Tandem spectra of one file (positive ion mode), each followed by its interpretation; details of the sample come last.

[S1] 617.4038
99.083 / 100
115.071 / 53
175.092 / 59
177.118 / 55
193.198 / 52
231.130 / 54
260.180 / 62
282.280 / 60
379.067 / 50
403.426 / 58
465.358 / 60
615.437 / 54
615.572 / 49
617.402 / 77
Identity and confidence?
Unknown. Elutes at 594 s.

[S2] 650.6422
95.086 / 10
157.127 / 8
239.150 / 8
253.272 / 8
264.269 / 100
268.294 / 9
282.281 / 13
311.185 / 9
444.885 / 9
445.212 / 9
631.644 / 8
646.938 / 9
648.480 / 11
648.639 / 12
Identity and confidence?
Lipid: Cer 18:1;O2/24:0 (C42H83NO3, [M+H]+). Double-bond positions are not determined. Elutes at 606 s.
Peak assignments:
- m/z 95.086 C7H11+
- m/z 264.269 C18H34N+
- m/z 282.281 C18H36NO+

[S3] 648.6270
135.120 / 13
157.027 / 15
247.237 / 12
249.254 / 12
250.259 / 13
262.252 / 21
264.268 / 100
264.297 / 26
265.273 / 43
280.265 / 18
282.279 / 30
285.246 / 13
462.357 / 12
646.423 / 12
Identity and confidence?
Fragments are those of a ceramide. Mass fits Cer 18:1;O2/24:1, C42H81NO3, as [M+H]+. Elutes at 615 s.
Peak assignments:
- m/z 262.252 C18H32N+
- m/z 264.268 C18H34N+
- m/z 280.265 C18H34NO+
- m/z 282.279 C18H36NO+

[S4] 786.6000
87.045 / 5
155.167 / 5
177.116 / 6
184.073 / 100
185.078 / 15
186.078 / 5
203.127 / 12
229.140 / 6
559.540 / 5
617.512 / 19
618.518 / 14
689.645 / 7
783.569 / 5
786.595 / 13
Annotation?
Lipid: PC 36:2 (C44H84NO8P, [M+H]+). Elutes at 633 s.
Peak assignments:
- m/z 87.045 C4H7O2+
- m/z 203.127 C10H19O4+
- m/z 617.512 C39H69O5+
- m/z 618.518 C35H73NO5P+
- m/z 786.595 C44H85NO8P+ (precursor)

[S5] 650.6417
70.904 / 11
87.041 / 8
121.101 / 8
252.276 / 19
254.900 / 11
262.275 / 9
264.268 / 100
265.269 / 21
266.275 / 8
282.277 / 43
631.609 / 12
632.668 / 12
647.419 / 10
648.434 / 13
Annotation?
Lipid: Cer 18:1;O2/24:0 (C42H83NO3, [M+H]+). Elutes at 757 s.
Peak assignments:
- m/z 121.101 C9H13+
- m/z 264.268 C18H34N+
- m/z 282.277 C18H36NO+

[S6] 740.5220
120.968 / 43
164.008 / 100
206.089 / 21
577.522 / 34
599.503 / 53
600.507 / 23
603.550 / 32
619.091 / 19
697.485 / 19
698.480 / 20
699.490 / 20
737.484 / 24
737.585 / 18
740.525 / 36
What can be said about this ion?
The ion is C39H76NNaO8P+. This ion alone may not settle the call. (p = 0.96). Elutes at 787 s.
Peak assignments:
- m/z 120.968 C2H2O4P+
- m/z 164.008 C2H8NNaO4P+
- m/z 599.503 C37H68NaO4+
- m/z 603.550 C36H76O4P+
- m/z 699.490 C37H73NaO8P+
- m/z 740.525 C39H76NNaO8P+ (precursor)

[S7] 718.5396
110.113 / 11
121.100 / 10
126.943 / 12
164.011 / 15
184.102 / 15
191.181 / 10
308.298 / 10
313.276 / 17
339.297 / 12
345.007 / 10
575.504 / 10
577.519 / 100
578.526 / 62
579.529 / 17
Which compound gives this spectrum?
phosphatidylethanolamine; PE 34:1; C39H76NO8P; [M+H]+. Elutes at 787 s.
Peak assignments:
- m/z 164.011 C4H7NO4P+
- m/z 575.504 C37H67O4+
- m/z 577.519 C37H69O4+
- m/z 578.526 C33H73NO4P+

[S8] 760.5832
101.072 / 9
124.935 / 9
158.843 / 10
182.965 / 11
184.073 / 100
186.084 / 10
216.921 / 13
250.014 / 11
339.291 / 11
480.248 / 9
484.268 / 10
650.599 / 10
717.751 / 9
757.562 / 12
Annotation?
[M+H]+ of PC 34:1, C42H82NO8P (rule-based lipid annotation). Elutes at 790 s.
Peak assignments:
- m/z 339.291 C21H39O3+

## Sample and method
Mass spectrometer: maXis
Study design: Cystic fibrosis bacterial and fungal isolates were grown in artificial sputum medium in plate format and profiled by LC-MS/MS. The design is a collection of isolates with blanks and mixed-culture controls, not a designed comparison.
Run type: blank
Title: CF Strains ASM Media
MassIVE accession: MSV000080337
